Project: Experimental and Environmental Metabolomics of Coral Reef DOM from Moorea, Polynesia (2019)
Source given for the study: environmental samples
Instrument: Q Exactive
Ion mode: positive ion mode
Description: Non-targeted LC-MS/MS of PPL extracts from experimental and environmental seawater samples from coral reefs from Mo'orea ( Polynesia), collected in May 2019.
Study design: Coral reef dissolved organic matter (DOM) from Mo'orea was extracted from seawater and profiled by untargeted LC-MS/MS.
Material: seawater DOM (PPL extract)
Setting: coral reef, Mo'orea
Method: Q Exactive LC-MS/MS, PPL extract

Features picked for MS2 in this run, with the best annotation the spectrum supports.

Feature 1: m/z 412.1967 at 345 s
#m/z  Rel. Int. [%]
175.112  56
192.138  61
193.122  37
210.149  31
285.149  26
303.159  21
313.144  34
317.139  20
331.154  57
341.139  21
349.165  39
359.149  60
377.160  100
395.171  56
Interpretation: The ion is C20H30NO8+. (p = 1.00).
Assigned peaks: 175.112 C12H15O+ | 192.138 C12H18NO+ | 193.122 C12H17O2+ | 210.149 C12H20NO2+ | 285.149 C18H21O3+ | 303.159 C18H23O4+ | 313.144 C19H21O4+ loss of CH9NO4 | 317.139 C18H21O5+ loss of C2H9NO3 | 331.154 C19H23O5+ loss of CH7NO3 | 341.139 C20H21O5+ loss of H9NO3 | 349.165 C19H25O6+ loss of CH5NO2 | 359.149 C20H23O6+ loss of 2 H2O + NH3 | 377.160 C20H25O7+ loss of H2O + NH3 | 395.171 C20H27O8+ loss of NH3

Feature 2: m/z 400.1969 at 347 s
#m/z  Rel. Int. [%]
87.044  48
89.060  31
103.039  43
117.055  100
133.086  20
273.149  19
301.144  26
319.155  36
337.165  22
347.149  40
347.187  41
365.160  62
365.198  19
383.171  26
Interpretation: Likely formula C19H26O8 ([M+NH4]+, ion C19H30NO8+). (p = 0.99).
Assigned peaks: 87.044 C4H7O2+ | 89.060 C4H9O2+ | 103.039 C4H7O3+ | 117.055 C5H9O3+ | 133.086 C6H13O3+ | 273.149 C17H21O3+ | 301.144 C18H21O4+ loss of CH9NO4 | 319.155 C18H23O5+ loss of CH7NO3 | 337.165 C18H25O6+ loss of CH5NO2 | 347.149 C19H23O6+ loss of 2 H2O + NH3 | 365.160 C19H25O7+ loss of H2O + NH3 | 383.171 C19H27O8+ loss of NH3

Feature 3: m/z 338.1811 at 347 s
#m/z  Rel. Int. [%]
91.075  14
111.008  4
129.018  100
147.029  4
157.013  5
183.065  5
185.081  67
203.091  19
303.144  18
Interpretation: Likely formula C14H24O8 ([M+NH4]+, ion C14H28NO8+). Class: Carboxylic acids and derivatives. (p = 1.00).
Assigned peaks: 91.075 C4H11O2+ | 111.008 C5H3O3+ | 129.018 C5H5O4+ | 147.029 C5H7O5+ | 157.013 C6H5O5+ | 183.065 C9H11O4+ | 185.081 C9H13O4+ | 203.091 C9H15O5+ | 303.144 C14H23O7+ loss of H2O + NH3

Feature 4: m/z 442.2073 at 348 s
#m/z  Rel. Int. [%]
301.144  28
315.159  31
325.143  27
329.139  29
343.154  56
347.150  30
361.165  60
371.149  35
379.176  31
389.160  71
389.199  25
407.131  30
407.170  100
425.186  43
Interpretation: Likely formula C21H28O9 ([M+NH4]+, ion C21H32NO9+). (p = 0.96).
Assigned peaks: 301.144 C18H21O4+ | 315.159 C19H23O4+ | 325.143 C20H21O4+ | 329.139 C19H21O5+ | 343.154 C20H23O5+ loss of CH9NO4 | 347.150 C19H23O6+ loss of C2H9NO3 | 361.165 C20H25O6+ loss of CH7NO3 | 371.149 C21H23O6+ loss of H9NO3 | 379.176 C20H27O7+ loss of CH5NO2 | 389.160 C21H25O7+ loss of 2 H2O + NH3 | 407.170 C21H27O8+ loss of H2O + NH3

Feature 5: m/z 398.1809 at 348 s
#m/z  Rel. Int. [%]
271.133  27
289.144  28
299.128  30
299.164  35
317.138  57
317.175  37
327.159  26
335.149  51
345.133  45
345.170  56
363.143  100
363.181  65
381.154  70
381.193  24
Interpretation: Likely formula C19H24O8 ([M+NH4]+, ion C19H28NO8+). (p = 0.97).
Assigned peaks: 271.133 C17H19O3+ | 289.144 C17H21O4+ | 299.128 C18H19O4+ loss of CH9NO4 | 317.138 C18H21O5+ loss of CH7NO3 | 335.149 C18H23O6+ loss of CH5NO2 | 345.133 C19H21O6+ loss of 2 H2O + NH3 | 363.143 C19H23O7+ loss of H2O + NH3 | 381.154 C19H25O8+ loss of NH3

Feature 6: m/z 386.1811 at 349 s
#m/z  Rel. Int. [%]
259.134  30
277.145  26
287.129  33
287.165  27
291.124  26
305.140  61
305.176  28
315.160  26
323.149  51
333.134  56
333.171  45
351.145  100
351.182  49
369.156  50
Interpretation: Likely formula C18H24O8 ([M+NH4]+, ion C18H28NO8+). (p = 0.97).
Assigned peaks: 259.134 C16H19O3+ | 291.124 C16H19O5+ loss of C2H9NO3 | 305.140 C17H21O5+ loss of CH7NO3 | 323.149 C17H23O6+ loss of CH5NO2 | 333.134 C18H21O6+ loss of 2 H2O + NH3 | 351.145 C18H23O7+ loss of H2O + NH3 | 369.156 C18H25O8+ loss of NH3

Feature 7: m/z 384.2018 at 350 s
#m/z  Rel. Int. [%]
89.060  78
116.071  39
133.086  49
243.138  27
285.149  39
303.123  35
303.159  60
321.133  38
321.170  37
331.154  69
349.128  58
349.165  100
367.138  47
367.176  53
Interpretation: The ion is C19H30NO7+. (p = 1.00).
Assigned peaks: 89.060 C4H9O2+ | 133.086 C6H13O3+ | 243.138 C16H19O2+ | 285.149 C18H21O3+ loss of CH9NO4 | 303.123 C17H19O5+ loss of C2H11NO2 | 303.159 C18H23O4+ loss of CH7NO3 | 321.133 C17H21O6+ loss of C2H9NO | 321.170 C18H25O5+ loss of CH5NO2 | 331.154 C19H23O5+ loss of 2 H2O + NH3 | 349.165 C19H25O6+ loss of H2O + NH3 | 367.176 C19H27O7+ loss of NH3

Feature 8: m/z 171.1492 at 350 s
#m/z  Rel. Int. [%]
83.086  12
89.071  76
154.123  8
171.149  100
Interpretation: Likely formula C9H18N2O ([M+H]+, ion C9H19N2O+). (p = 0.98).
Chance of each structure for C9H18N2O [M+H]+: 2-amino-N-cyclohexylpropanamide, CC(N)C(=O)NC1CCCCC1 9% | 3-amino-N-cyclohexylpropanamide, NCCC(=O)NC1CCCCC1 5% | 3-(cyclohexylamino)propanamide, NC(=O)CCNC1CCCCC1 4% | other 82%
Assigned peaks: 83.086 C6H11+ loss of C3H8N2O | 89.071 C3H9N2O+ loss of C6H10 | 154.123 C9H16NO+ loss of NH3 | 171.149 C9H19N2O+ precursor

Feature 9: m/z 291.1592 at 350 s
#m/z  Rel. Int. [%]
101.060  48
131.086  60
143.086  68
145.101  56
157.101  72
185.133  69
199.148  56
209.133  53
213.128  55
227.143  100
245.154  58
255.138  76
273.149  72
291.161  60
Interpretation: Level 3: related to the [M+H]+ ion of Burrodin, C=C1C(=O)OC2CC(C)C3C(O)CC(=O)C3(C)CC12, with +C2H2 (+26.0157 Da). 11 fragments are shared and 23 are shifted. Ion C17H23O4+, neutral C17H22O4. The scaffold is a hypothesis.
Assigned peaks: 131.086 C10H11+ | 143.086 C11H11+ | 145.101 C11H13+ | 157.101 C12H13+ | 185.133 C14H17+ | 199.148 C15H19+ loss of C2H4O4 | 209.133 C16H17+ loss of CH6O4 | 213.128 C15H17O+ loss of C2H6O3 | 227.143 C16H19O+ loss of CH2O2 + H2O | 245.154 C16H21O2+ loss of CH2O2 | 255.138 C17H19O2+ loss of 2 H2O | 273.149 C17H21O3+ loss of H2O | 291.161 C17H23O4+ precursor

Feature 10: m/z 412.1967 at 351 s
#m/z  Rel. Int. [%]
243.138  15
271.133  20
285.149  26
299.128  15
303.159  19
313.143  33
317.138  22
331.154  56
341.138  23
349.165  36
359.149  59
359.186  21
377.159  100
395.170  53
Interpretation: Likely formula C20H26O8 ([M+NH4]+, ion C20H30NO8+). (p = 0.98).
Assigned peaks: 243.138 C16H19O2+ | 271.133 C17H19O3+ | 285.149 C18H21O3+ | 299.128 C18H19O4+ | 303.159 C18H23O4+ | 313.143 C19H21O4+ loss of CH9NO4 | 317.138 C18H21O5+ loss of C2H9NO3 | 331.154 C19H23O5+ loss of CH7NO3 | 341.138 C20H21O5+ loss of H9NO3 | 349.165 C19H25O6+ loss of CH5NO2 | 359.149 C20H23O6+ loss of 2 H2O + NH3 | 377.159 C20H25O7+ loss of H2O + NH3 | 395.170 C20H27O8+ loss of NH3

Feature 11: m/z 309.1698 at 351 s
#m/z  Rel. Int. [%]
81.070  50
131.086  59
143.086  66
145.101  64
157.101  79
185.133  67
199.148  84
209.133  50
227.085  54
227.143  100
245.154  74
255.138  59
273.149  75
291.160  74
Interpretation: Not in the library, but it fragments like Artemisitene (C=C1C(=O)OC2OC3(C)CCC4C(C)CCC1C24OO3) offset by +28.0313 = +C2H4. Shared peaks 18, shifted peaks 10. Formula C17H24O5, [M+H]+. The link is tentative.
Assigned peaks: 131.086 C10H11+ | 143.086 C11H11+ | 145.101 C11H13+ | 157.101 C12H13+ | 185.133 C14H17+ | 199.148 C15H19+ | 209.133 C16H17+ | 227.143 C16H19O+ loss of CH6O4 | 245.154 C16H21O2+ loss of CH2O2 + H2O | 255.138 C17H19O2+ loss of 3 H2O | 273.149 C17H21O3+ loss of 2 H2O | 291.160 C17H23O4+ loss of H2O

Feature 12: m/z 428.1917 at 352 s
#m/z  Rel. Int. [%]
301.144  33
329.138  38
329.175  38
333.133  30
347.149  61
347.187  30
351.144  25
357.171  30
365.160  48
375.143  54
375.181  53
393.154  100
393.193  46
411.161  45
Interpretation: Likely formula C20H26O9 ([M+NH4]+, ion C20H30NO9+). (p = 0.96).
Assigned peaks: 301.144 C18H21O4+ | 329.138 C19H21O5+ loss of CH9NO4 | 333.133 C18H21O6+ loss of C2H9NO3 | 347.149 C19H23O6+ loss of CH7NO3 | 351.144 C18H23O7+ loss of C2H7NO2 | 365.160 C19H25O7+ loss of CH5NO2 | 375.143 C20H23O7+ loss of 2 H2O + NH3 | 393.154 C20H25O8+ loss of H2O + NH3

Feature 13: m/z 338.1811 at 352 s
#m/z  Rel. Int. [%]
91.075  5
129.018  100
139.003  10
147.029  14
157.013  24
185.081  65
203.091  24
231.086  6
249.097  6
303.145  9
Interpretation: Likely formula C14H24O8 ([M+NH4]+, ion C14H28NO8+). Class: Carboxylic acids and derivatives. (p = 1.00).
Assigned peaks: 91.075 C4H11O2+ | 129.018 C5H5O4+ | 147.029 C5H7O5+ | 157.013 C6H5O5+ | 185.081 C9H13O4+ | 203.091 C9H15O5+ | 249.097 C10H17O7+ loss of C4H11NO

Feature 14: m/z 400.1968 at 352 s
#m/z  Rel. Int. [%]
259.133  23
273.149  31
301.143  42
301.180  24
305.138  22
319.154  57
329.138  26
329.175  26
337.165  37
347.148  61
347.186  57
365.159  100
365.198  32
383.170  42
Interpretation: Likely formula C19H26O8 ([M+NH4]+, ion C19H30NO8+). (p = 0.96).
Assigned peaks: 259.133 C16H19O3+ | 273.149 C17H21O3+ | 301.143 C18H21O4+ loss of CH9NO4 | 305.138 C17H21O5+ loss of C2H9NO3 | 319.154 C18H23O5+ loss of CH7NO3 | 329.138 C19H21O5+ loss of H9NO3 | 337.165 C18H25O6+ loss of CH5NO2 | 347.148 C19H23O6+ loss of 2 H2O + NH3 | 365.159 C19H25O7+ loss of H2O + NH3 | 383.170 C19H27O8+ loss of NH3

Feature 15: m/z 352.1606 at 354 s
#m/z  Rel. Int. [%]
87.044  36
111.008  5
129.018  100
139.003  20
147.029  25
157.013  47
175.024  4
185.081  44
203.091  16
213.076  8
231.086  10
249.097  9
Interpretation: Likely formula C14H22O9 ([M+NH4]+, ion C14H26NO9+). Class: Carboxylic acids and derivatives. (p = 0.99).
Assigned peaks: 87.044 C4H7O2+ | 111.008 C5H3O3+ | 129.018 C5H5O4+ | 147.029 C5H7O5+ | 157.013 C6H5O5+ | 175.024 C6H7O6+ | 185.081 C9H13O4+ | 203.091 C9H15O5+ | 231.086 C10H15O6+ | 249.097 C10H17O7+

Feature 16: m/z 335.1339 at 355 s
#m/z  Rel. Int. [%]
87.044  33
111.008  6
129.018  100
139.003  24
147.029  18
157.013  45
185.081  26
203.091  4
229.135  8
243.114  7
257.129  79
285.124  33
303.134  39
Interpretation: Likely formula C14H22O9 ([M+H]+, ion C14H23O9+). Class: Carboxylic acids and derivatives. (p = 0.98).
Assigned peaks: 87.044 C4H7O2+ | 111.008 C5H3O3+ | 129.018 C5H5O4+ | 147.029 C5H7O5+ | 157.013 C6H5O5+ | 185.081 C9H13O4+ | 203.091 C9H15O5+

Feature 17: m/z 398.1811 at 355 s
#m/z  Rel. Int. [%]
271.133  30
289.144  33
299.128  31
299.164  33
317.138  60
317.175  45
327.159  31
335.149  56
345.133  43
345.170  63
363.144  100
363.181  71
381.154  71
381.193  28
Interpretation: Likely formula C19H24O8 ([M+NH4]+, ion C19H28NO8+). (p = 0.96).
Assigned peaks: 271.133 C17H19O3+ | 289.144 C17H21O4+ | 299.128 C18H19O4+ loss of CH9NO4 | 317.138 C18H21O5+ loss of CH7NO3 | 335.149 C18H23O6+ loss of CH5NO2 | 345.133 C19H21O6+ loss of 2 H2O + NH3 | 363.144 C19H23O7+ loss of H2O + NH3 | 381.154 C19H25O8+ loss of NH3

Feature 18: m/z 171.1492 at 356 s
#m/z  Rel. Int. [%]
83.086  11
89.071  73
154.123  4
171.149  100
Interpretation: Likely formula C9H18N2O ([M+H]+, ion C9H19N2O+). (p = 0.97).
Chance of each structure for C9H18N2O [M+H]+: 2-amino-N-cyclohexylpropanamide, CC(N)C(=O)NC1CCCCC1 9% | 3-amino-N-cyclohexylpropanamide, NCCC(=O)NC1CCCCC1 5% | 3-(cyclohexylamino)propanamide, NC(=O)CCNC1CCCCC1 4% | other 82%
Assigned peaks: 83.086 C6H11+ loss of C3H8N2O | 89.071 C3H9N2O+ loss of C6H10 | 154.123 C9H16NO+ loss of NH3 | 171.149 C9H19N2O+ precursor

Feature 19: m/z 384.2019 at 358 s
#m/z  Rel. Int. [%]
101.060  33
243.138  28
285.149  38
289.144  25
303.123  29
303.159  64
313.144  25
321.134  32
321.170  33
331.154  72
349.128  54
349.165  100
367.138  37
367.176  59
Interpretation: Likely formula C19H26O7 ([M+NH4]+, ion C19H30NO7+). (p = 0.98).
Assigned peaks: 101.060 C5H9O2+ | 243.138 C16H19O2+ | 285.149 C18H21O3+ loss of CH9NO4 | 289.144 C17H21O4+ loss of C2H9NO3 | 303.123 C17H19O5+ loss of C2H11NO2 | 303.159 C18H23O4+ loss of CH7NO3 | 313.144 C19H21O4+ loss of H9NO3 | 321.134 C17H21O6+ loss of C2H9NO | 321.170 C18H25O5+ loss of CH5NO2 | 331.154 C19H23O5+ loss of 2 H2O + NH3 | 349.165 C19H25O6+ loss of H2O + NH3 | 367.176 C19H27O7+ loss of NH3

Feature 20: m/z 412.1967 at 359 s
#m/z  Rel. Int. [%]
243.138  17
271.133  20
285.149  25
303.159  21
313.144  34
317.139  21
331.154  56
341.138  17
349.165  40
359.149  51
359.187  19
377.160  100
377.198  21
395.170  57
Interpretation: Likely formula C20H26O8 ([M+NH4]+, ion C20H30NO8+). (p = 0.99).
Assigned peaks: 243.138 C16H19O2+ | 271.133 C17H19O3+ | 285.149 C18H21O3+ | 303.159 C18H23O4+ | 313.144 C19H21O4+ loss of CH9NO4 | 317.139 C18H21O5+ loss of C2H9NO3 | 331.154 C19H23O5+ loss of CH7NO3 | 341.138 C20H21O5+ loss of H9NO3 | 349.165 C19H25O6+ loss of CH5NO2 | 359.149 C20H23O6+ loss of 2 H2O + NH3 | 377.160 C20H25O7+ loss of H2O + NH3 | 395.170 C20H27O8+ loss of NH3

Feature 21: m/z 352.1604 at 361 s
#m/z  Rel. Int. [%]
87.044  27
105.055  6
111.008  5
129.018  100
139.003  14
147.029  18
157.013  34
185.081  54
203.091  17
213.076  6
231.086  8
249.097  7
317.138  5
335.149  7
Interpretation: Likely formula C14H22O9 ([M+NH4]+, ion C14H26NO9+). Class: Carboxylic acids and derivatives. (p = 0.99).
Assigned peaks: 87.044 C4H7O2+ | 105.055 C4H9O3+ | 111.008 C5H3O3+ | 129.018 C5H5O4+ | 147.029 C5H7O5+ | 157.013 C6H5O5+ | 185.081 C9H13O4+ | 203.091 C9H15O5+ | 231.086 C10H15O6+ | 249.097 C10H17O7+

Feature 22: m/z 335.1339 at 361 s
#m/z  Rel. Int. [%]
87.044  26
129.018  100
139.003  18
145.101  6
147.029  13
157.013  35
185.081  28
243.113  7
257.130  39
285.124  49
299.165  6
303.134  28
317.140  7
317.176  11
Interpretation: Likely formula C14H22O9 ([M+H]+, ion C14H23O9+). Class: Carboxylic acids and derivatives. (p = 0.97).
Assigned peaks: 87.044 C4H7O2+ | 129.018 C5H5O4+ | 145.101 C11H13+ | 147.029 C5H7O5+ | 157.013 C6H5O5+ | 185.081 C9H13O4+

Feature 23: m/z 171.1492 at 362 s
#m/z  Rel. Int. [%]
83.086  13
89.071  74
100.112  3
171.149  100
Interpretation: Likely formula C9H18N2O ([M+H]+, ion C9H19N2O+). (p = 0.93).
Chance of each structure for C9H18N2O [M+H]+: 2-amino-N-cyclohexylpropanamide, CC(N)C(=O)NC1CCCCC1 8% | 2-(methylamino)-N-(1-methylcyclopentyl)acetamide, CNCC(=O)NC1(C)CCCC1 4% | 1-Cyclohexyl-3-ethylurea, CCNC(=O)NC1CCCCC1 4% | other 84%
Assigned peaks: 83.086 C6H11+ loss of C3H8N2O | 89.071 C3H9N2O+ loss of C6H10 | 100.112 C6H14N+ loss of C3H5NO | 171.149 C9H19N2O+ precursor

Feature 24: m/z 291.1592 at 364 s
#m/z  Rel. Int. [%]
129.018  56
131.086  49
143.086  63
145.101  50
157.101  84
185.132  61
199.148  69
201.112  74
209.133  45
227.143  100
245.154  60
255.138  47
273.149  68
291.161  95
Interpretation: The ion is C17H23O4+. (p = 1.00).
Assigned peaks: 129.018 C5H5O4+ | 131.086 C10H11+ | 143.086 C11H11+ | 145.101 C11H13+ | 157.101 C12H13+ | 185.132 C14H17+ | 199.148 C15H19+ loss of C2H4O4 | 201.112 C10H17O4+ loss of C7H6 | 209.133 C16H17+ loss of CH6O4 | 227.143 C16H19O+ loss of CH2O2 + H2O | 245.154 C16H21O2+ loss of CH2O2 | 255.138 C17H19O2+ loss of 2 H2O | 273.149 C17H21O3+ loss of H2O | 291.161 C17H23O4+ precursor

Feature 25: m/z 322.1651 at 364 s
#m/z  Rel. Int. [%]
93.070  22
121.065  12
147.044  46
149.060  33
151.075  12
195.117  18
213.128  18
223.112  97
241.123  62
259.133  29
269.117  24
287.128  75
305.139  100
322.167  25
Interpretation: The ion is C17H24NO5+. (p = 1.00).
Assigned peaks: 93.070 C7H9+ | 121.065 C8H9O+ | 147.044 C9H7O2+ | 149.060 C9H9O2+ | 151.075 C9H11O2+ | 195.117 C15H15+ | 213.128 C15H17O+ | 223.112 C16H15O+ loss of CH9NO4 | 241.123 C16H17O2+ loss of CH7NO3 | 259.133 C16H19O3+ loss of CH5NO2 | 269.117 C17H17O3+ loss of 2 H2O + NH3 | 287.128 C17H19O4+ loss of H2O + NH3 | 305.139 C17H21O5+ loss of NH3 | 322.167 C17H24NO5+ precursor

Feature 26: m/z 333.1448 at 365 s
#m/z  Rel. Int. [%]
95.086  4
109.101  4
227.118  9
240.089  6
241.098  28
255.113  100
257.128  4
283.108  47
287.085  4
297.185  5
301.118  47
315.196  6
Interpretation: Likely formula C17H20N2O5 ([M+H]+, ion C17H21N2O5+). (p = 0.93).
Assigned peaks: 95.086 C7H11+ | 109.101 C8H13+ | 227.118 C14H15N2O+ | 241.098 C14H13N2O2+ loss of C3H8O3 | 255.113 C15H15N2O2+ loss of C2H6O3 | 257.128 C15H17N2O2+ loss of C2H4O3 | 283.108 C16H15N2O3+ loss of CH6O2 | 301.118 C16H17N2O4+ loss of CH4O

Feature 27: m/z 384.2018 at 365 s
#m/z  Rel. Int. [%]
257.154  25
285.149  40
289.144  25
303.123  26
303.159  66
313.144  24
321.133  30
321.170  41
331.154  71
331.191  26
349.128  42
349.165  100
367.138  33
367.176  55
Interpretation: Likely formula C19H26O7 ([M+NH4]+, ion C19H30NO7+). (p = 0.98).
Assigned peaks: 257.154 C17H21O2+ | 285.149 C18H21O3+ loss of CH9NO4 | 289.144 C17H21O4+ loss of C2H9NO3 | 303.123 C17H19O5+ loss of C2H11NO2 | 303.159 C18H23O4+ loss of CH7NO3 | 313.144 C19H21O4+ loss of H9NO3 | 321.133 C17H21O6+ loss of C2H9NO | 321.170 C18H25O5+ loss of CH5NO2 | 331.154 C19H23O5+ loss of 2 H2O + NH3 | 349.165 C19H25O6+ loss of H2O + NH3 | 367.176 C19H27O7+ loss of NH3

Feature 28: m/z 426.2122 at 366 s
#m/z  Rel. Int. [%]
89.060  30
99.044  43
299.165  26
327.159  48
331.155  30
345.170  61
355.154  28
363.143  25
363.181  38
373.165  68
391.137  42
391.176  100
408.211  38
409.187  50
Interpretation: Likely formula C21H28O8 ([M+NH4]+, ion C21H32NO8+). (p = 0.97).
Assigned peaks: 89.060 C4H9O2+ | 99.044 C5H7O2+ | 299.165 C19H23O3+ | 327.159 C20H23O4+ loss of CH9NO4 | 331.155 C19H23O5+ loss of C2H9NO3 | 345.170 C20H25O5+ loss of CH7NO3 | 355.154 C21H23O5+ loss of H9NO3 | 363.143 C19H23O7+ loss of C2H9NO | 363.181 C20H27O6+ loss of CH5NO2 | 373.165 C21H25O6+ loss of 2 H2O + NH3 | 391.176 C21H27O7+ loss of H2O + NH3 | 409.187 C21H29O8+ loss of NH3

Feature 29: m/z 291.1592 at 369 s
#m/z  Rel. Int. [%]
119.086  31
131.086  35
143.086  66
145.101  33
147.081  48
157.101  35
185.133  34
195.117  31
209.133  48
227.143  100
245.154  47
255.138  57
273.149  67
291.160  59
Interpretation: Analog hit: 14-Hydroxy-Parthenolide | C=C1C(=O)OC2C1CCC(CO)=CCCC1(C)OC21 | [M+H]+ | delta +26.0157 | +C2H2. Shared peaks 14, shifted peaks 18. Likely C17H22O4, observed as [M+H]+. Treat the relationship as a lead only.
Assigned peaks: 119.086 C9H11+ | 131.086 C10H11+ | 143.086 C11H11+ | 145.101 C11H13+ | 147.081 C10H11O+ | 157.101 C12H13+ | 185.133 C14H17+ | 195.117 C15H15+ loss of C2H8O4 | 209.133 C16H17+ loss of CH6O4 | 227.143 C16H19O+ loss of CH2O2 + H2O | 245.154 C16H21O2+ loss of CH2O2 | 255.138 C17H19O2+ loss of 2 H2O | 273.149 C17H21O3+ loss of H2O | 291.160 C17H23O4+ precursor

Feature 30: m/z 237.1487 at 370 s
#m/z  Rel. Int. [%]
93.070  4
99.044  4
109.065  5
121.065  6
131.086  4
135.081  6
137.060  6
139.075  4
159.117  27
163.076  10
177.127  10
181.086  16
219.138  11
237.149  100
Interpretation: Likely formula C14H20O3 ([M+H]+, ion C14H21O3+). (p = 0.90).
Assigned peaks: 93.070 C7H9+ | 99.044 C5H7O2+ | 109.065 C7H9O+ | 121.065 C8H9O+ | 131.086 C10H11+ | 135.081 C9H11O+ | 137.060 C8H9O2+ | 139.075 C8H11O2+ loss of C6H10O | 159.117 C12H15+ loss of C2H6O3 | 163.076 C10H11O2+ loss of C4H10O | 177.127 C12H17O+ loss of C2H4O2 | 181.086 C10H13O3+ loss of C4H8 | 219.138 C14H19O2+ loss of H2O | 237.149 C14H21O3+ precursor
